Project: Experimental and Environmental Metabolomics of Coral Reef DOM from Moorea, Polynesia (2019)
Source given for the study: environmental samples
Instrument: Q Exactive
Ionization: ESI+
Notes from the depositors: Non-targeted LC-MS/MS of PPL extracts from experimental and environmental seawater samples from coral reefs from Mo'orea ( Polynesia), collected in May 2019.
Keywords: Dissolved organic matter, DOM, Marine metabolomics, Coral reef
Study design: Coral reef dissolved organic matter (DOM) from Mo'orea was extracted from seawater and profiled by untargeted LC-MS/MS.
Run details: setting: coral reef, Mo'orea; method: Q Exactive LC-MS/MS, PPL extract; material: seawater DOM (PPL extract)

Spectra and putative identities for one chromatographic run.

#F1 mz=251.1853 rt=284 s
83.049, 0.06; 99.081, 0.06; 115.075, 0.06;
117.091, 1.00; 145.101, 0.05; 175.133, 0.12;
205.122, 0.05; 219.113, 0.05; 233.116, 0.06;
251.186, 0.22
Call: C12H27O5+; most likely C12H26O5 as [M+H]+. No structure assigned. Likely class: Organooxygen compounds. Estimated probability 0.99.
Assigned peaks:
  83.049 C5H7O+ loss of C7H20O4
  99.081 C6H11O+ loss of C6H16O4
  115.075 C6H11O2+ loss of C6H16O3
  117.091 C6H13O2+ loss of C6H14O3
  175.133 C9H19O3+ loss of C3H8O2
  251.186 C12H27O5+ (precursor)

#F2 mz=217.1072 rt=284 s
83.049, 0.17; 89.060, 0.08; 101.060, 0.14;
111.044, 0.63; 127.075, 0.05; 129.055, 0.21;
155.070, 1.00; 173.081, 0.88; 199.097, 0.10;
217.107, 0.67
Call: Composition C10H17O5+; not identified further. Estimated probability 0.99.
Assigned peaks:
  83.049 C5H7O+ loss of C5H10O4
  89.060 C4H9O2+ loss of C6H8O3
  101.060 C5H9O2+ loss of C5H8O3
  111.044 C6H7O2+ loss of C4H10O3
  127.075 C7H11O2+ loss of C3H6O3
  129.055 C6H9O3+ loss of C4H8O2
  155.070 C8H11O3+ loss of C2H6O2
  173.081 C8H13O4+ loss of C2H4O
  199.097 C10H15O4+ loss of H2O
  217.107 C10H17O5+ (precursor)

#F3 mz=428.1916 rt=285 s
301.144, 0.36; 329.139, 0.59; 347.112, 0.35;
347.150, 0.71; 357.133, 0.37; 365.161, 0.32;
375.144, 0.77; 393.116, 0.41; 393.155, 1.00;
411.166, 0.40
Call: C20H30NO9+; most likely C20H26O9 as [M+NH4]+. No structure assigned. Estimated probability 0.99.
Assigned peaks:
  301.144 C18H21O4+ loss of C2H9NO5
  329.139 C19H21O5+ loss of CH9NO4
  347.112 C18H19O7+ loss of C2H11NO2
  347.150 C19H23O6+ loss of CH7NO3
  357.133 C20H21O6+ loss of H9NO3
  365.161 C19H25O7+ loss of CH5NO2
  375.144 C20H23O7+ loss of 2 H2O + NH3
  393.155 C20H25O8+ loss of H2O + NH3
  411.166 C20H27O9+ loss of NH3

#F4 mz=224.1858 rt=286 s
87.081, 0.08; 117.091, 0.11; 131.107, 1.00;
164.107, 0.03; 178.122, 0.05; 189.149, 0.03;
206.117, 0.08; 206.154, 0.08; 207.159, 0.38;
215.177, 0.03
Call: C10H26NO4+; most likely C10H22O4 as [M+NH4]+. No structure assigned. Likely class: Organooxygen compounds. Estimated probability 0.98.
Assigned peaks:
  87.081 C5H11O+ loss of C5H15NO3
  117.091 C6H13O2+ loss of C4H13NO2
  131.107 C7H15O2+ loss of C3H11NO2
  207.159 C10H23O4+ loss of NH3
Ranked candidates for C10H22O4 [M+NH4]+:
  COCC(C)OCC(C)OCC(C)O: 0.20
  1-[1-(2-methoxypropoxy)propan-2-yloxy]propan-2-ol, COC(C)COCC(C)OCC(C)O: 0.05
  3-[3-(3-methoxypropoxy)propoxy]propan-1-ol, COCCCOCCCOCCCO: 0.04
  1-[2-(2-methoxypropoxy)propoxy]propan-2-ol, COC(C)COC(C)COCC(C)O: 0.04
  other: 0.67

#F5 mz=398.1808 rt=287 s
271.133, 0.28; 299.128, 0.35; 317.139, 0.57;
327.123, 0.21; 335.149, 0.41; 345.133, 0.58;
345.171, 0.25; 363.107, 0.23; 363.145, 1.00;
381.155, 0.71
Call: C19H28NO8+; most likely C19H24O8 as [M+NH4]+. No structure assigned. Estimated probability 0.99.
Assigned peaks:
  271.133 C17H19O3+ loss of C2H9NO5
  299.128 C18H19O4+ loss of CH9NO4
  317.139 C18H21O5+ loss of CH7NO3
  327.123 C19H19O5+ loss of H9NO3
  335.149 C18H23O6+ loss of CH5NO2
  345.133 C19H21O6+ loss of 2 H2O + NH3
  363.145 C19H23O7+ loss of H2O + NH3
  381.155 C19H25O8+ loss of NH3

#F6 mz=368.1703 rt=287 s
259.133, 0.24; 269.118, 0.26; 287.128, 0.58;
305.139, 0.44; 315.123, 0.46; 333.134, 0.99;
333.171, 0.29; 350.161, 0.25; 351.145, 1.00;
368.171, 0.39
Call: Composition C18H26NO7+; not identified further. Estimated probability 1.00.
Assigned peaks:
  259.133 C16H19O3+ loss of C2H7NO4
  269.118 C17H17O3+ loss of CH9NO4
  287.128 C17H19O4+ loss of CH7NO3
  305.139 C17H21O5+ loss of CH5NO2
  315.123 C18H19O5+ loss of 2 H2O + NH3
  333.134 C18H21O6+ loss of H2O + NH3
  350.161 C18H24NO6+ loss of H2O
  351.145 C18H23O7+ loss of NH3
  368.171 C18H26NO7+ (precursor)

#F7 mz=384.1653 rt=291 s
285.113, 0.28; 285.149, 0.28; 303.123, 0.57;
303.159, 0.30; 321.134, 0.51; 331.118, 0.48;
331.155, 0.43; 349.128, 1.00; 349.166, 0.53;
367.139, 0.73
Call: Composition C18H26NO8+; not identified further. Estimated probability 1.00.
Assigned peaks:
  285.113 C17H17O4+ loss of CH9NO4
  303.123 C17H19O5+ loss of CH7NO3
  321.134 C17H21O6+ loss of CH5NO2
  331.118 C18H19O6+ loss of 2 H2O + NH3
  349.128 C18H21O7+ loss of H2O + NH3
  367.139 C18H23O8+ loss of NH3

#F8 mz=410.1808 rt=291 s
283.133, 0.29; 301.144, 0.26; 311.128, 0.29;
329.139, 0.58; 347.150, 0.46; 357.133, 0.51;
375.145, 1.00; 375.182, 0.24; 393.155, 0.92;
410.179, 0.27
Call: C20H28NO8+; most likely C20H24O8 as [M+NH4]+. No structure assigned. Estimated probability 0.96.
Assigned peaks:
  283.133 C18H19O3+ loss of C2H9NO5
  301.144 C18H21O4+ loss of C2H7NO4
  311.128 C19H19O4+ loss of CH9NO4
  329.139 C19H21O5+ loss of CH7NO3
  347.150 C19H23O6+ loss of CH5NO2
  357.133 C20H21O6+ loss of 2 H2O + NH3
  375.145 C20H23O7+ loss of H2O + NH3
  393.155 C20H25O8+ loss of NH3
  410.179 C20H28NO8+ (precursor)

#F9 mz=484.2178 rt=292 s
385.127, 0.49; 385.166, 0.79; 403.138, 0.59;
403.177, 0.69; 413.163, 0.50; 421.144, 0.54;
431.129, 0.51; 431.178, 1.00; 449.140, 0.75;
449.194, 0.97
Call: Composition C23H34NO10+; not identified further. Estimated probability 0.97.
Assigned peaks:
  385.166 C22H25O6+ loss of CH9NO4
  403.138 C21H23O8+ loss of C2H11NO2
  431.178 C19H29NO10+•

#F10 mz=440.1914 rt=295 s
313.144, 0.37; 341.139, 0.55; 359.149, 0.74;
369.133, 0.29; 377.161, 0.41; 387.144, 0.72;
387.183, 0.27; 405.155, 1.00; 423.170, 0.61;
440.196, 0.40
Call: C21H30NO9+; most likely C21H26O9 as [M+NH4]+. No structure assigned. Estimated probability 0.96.
Assigned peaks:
  313.144 C19H21O4+ loss of C2H9NO5
  341.139 C20H21O5+ loss of CH9NO4
  359.149 C20H23O6+ loss of CH7NO3
  369.133 C21H21O6+ loss of H9NO3
  377.161 C20H25O7+ loss of CH5NO2
  387.144 C21H23O7+ loss of 2 H2O + NH3
  405.155 C21H25O8+ loss of H2O + NH3
  440.196 C21H30NO9+ (precursor)

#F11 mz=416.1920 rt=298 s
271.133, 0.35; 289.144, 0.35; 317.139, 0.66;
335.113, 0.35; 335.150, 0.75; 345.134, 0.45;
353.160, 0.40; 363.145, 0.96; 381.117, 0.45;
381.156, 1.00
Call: C19H30NO9+; most likely C19H26O9 as [M+NH4]+. No structure assigned. Estimated probability 0.91.
Assigned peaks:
  271.133 C17H19O3+ loss of C2H11NO6
  289.144 C17H21O4+ loss of C2H9NO5
  317.139 C18H21O5+ loss of CH9NO4
  335.113 C17H19O7+ loss of C2H11NO2
  335.150 C18H23O6+ loss of CH7NO3
  345.134 C19H21O6+ loss of H9NO3
  353.160 C18H25O7+ loss of CH5NO2
  363.145 C19H23O7+ loss of 2 H2O + NH3
  381.156 C19H25O8+ loss of H2O + NH3

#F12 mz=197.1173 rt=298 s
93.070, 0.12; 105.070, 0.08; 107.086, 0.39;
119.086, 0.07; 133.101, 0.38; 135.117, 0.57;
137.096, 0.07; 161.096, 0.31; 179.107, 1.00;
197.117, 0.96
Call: Level 2: Loliolide | C11H16O3 | [M+H]+ | CC1(C)CC(O)CC2(C)OC(=O)C=C12. Belongs to Organoheterocyclic compounds / Benzofurans.
Assigned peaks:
  93.070 C7H9+ loss of C4H8O3
  105.070 C8H9+ loss of C3H8O3
  107.086 C8H11+ loss of C3H6O3
  119.086 C9H11+ loss of C2H6O3
  133.101 C10H13+ loss of CH2O2 + H2O
  135.117 C10H15+ loss of CH2O3
  137.096 C9H13O+ loss of C2H4O2
  161.096 C11H13O+ loss of 2 H2O
  179.107 C11H15O2+ loss of H2O
  197.117 C11H17O3+ (precursor)

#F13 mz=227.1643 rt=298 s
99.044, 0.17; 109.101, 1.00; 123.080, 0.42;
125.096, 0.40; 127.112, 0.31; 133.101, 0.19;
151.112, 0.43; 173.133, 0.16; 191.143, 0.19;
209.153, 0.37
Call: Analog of 7-methylidene-10-oxo-4-propan-2-ylundec-5-enoic acid (C=C(C=CC(CCC(=O)O)C(C)C)CCC(C)=O); mass difference -26.0157, -C2H2. 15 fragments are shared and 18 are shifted. Formula C13H22O3, [M+H]+. Treat the relationship as a lead only.
Assigned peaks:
  99.044 C5H7O2+ loss of C8H16O
  109.101 C8H13+ loss of C5H10O3
  123.080 C8H11O+ loss of C5H12O2
  127.112 C8H15O+ loss of C5H8O2
  133.101 C10H13+ loss of C3H10O3
  151.112 C10H15O+ loss of C3H8O2
  173.133 C13H17+ loss of 3 H2O
  191.143 C13H19O+ loss of 2 H2O
  209.153 C13H21O2+ loss of H2O

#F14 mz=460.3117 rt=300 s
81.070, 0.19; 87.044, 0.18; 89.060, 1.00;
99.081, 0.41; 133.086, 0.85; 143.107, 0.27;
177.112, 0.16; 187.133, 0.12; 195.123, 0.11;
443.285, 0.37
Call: C20H46NO10+; most likely C20H42O10 as [M+NH4]+. No structure assigned. Likely class: Organooxygen compounds. Estimated probability 0.98.
Assigned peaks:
  81.070 C6H9+
  87.044 C4H7O2+
  89.060 C4H9O2+
  99.081 C6H11O+
  133.086 C6H13O3+
  143.107 C8H15O2+
  177.112 C8H17O4+
  187.133 C10H19O3+
  195.123 C8H19O5+
  443.285 C20H43O10+ loss of NH3

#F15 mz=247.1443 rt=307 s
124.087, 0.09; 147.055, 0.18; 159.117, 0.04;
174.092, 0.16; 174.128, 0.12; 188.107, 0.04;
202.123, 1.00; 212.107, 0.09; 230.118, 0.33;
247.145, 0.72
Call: Composition C14H19N2O2+; not identified further. Estimated probability 1.00.
Assigned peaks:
  147.055 C8H7N2O+ loss of C6H12O
  159.117 C12H15+ loss of C2H4N2O2
  174.092 C11H12NO+ loss of C3H7NO
  174.128 C12H16N+ loss of C2H3NO2
  188.107 C12H14NO+ loss of C2H5NO
  202.123 C13H16NO+ loss of CH3NO
  212.107 C14H14NO+ loss of H2O + NH3
  230.118 C14H16NO2+ loss of NH3
  247.145 C14H19N2O2+ (precursor)

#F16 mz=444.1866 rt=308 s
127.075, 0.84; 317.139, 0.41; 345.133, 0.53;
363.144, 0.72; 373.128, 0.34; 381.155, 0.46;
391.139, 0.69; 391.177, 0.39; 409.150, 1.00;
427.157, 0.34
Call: C20H30NO10+; most likely C20H26O10 as [M+NH4]+. No structure assigned. Estimated probability 0.97.
Assigned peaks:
  127.075 C7H11O2+
  317.139 C18H21O5+ loss of C2H9NO5
  345.133 C19H21O6+ loss of CH9NO4
  363.144 C19H23O7+ loss of CH7NO3
  373.128 C20H21O7+ loss of H9NO3
  381.155 C19H25O8+ loss of CH5NO2
  391.139 C20H23O8+ loss of 2 H2O + NH3
  409.150 C20H25O9+ loss of H2O + NH3

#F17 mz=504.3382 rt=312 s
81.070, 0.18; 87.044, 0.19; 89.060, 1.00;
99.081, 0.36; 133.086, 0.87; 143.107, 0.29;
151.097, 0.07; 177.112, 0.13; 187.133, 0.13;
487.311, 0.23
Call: C22H50NO11+; most likely C22H46O11 as [M+NH4]+. No structure assigned. Estimated probability 1.00.
Assigned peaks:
  81.070 C6H9+
  87.044 C4H7O2+
  89.060 C4H9O2+
  99.081 C6H11O+
  133.086 C6H13O3+
  143.107 C8H15O2+
  151.097 C6H15O4+
  177.112 C8H17O4+
  187.133 C10H19O3+
  487.311 C22H47O11+ loss of NH3

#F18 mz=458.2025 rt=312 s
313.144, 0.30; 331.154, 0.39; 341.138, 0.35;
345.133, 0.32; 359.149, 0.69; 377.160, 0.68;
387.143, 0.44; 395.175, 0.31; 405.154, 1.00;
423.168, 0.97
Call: C21H32NO10+; most likely C21H28O10 as [M+NH4]+. No structure assigned. Estimated probability 0.96.
Assigned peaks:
  313.144 C19H21O4+ loss of C2H11NO6
  331.154 C19H23O5+ loss of C2H9NO5
  341.138 C20H21O5+ loss of CH11NO5
  345.133 C19H21O6+ loss of C2H11NO4
  359.149 C20H23O6+ loss of CH9NO4
  377.160 C20H25O7+ loss of CH7NO3
  387.143 C21H23O7+ loss of H9NO3
  405.154 C21H25O8+ loss of 2 H2O + NH3

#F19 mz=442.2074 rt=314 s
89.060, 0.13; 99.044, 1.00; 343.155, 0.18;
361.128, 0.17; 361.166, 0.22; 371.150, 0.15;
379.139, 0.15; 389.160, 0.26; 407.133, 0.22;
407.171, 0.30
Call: C21H32NO9+; most likely C21H28O9 as [M+NH4]+. No structure assigned. Estimated probability 0.99.
Assigned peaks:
  89.060 C4H9O2+
  99.044 C5H7O2+
  343.155 C20H23O5+ loss of CH9NO4
  361.128 C19H21O7+ loss of C2H11NO2
  361.166 C20H25O6+ loss of CH7NO3
  371.150 C21H23O6+ loss of H9NO3
  379.139 C19H23O8+ loss of C2H9NO
  389.160 C21H25O7+ loss of 2 H2O + NH3
  407.171 C21H27O8+ loss of H2O + NH3

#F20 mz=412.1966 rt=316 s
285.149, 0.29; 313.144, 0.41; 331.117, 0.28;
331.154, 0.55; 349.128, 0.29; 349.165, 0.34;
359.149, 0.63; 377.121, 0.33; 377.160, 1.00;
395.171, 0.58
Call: C20H30NO8+; most likely C20H26O8 as [M+NH4]+. No structure assigned. Estimated probability 0.96.
Assigned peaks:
  285.149 C18H21O3+ loss of C2H9NO5
  313.144 C19H21O4+ loss of CH9NO4
  331.117 C18H19O6+ loss of C2H11NO2
  331.154 C19H23O5+ loss of CH7NO3
  349.128 C18H21O7+ loss of C2H9NO
  349.165 C19H25O6+ loss of CH5NO2
  359.149 C20H23O6+ loss of 2 H2O + NH3
  377.160 C20H25O7+ loss of H2O + NH3
  395.171 C20H27O8+ loss of NH3
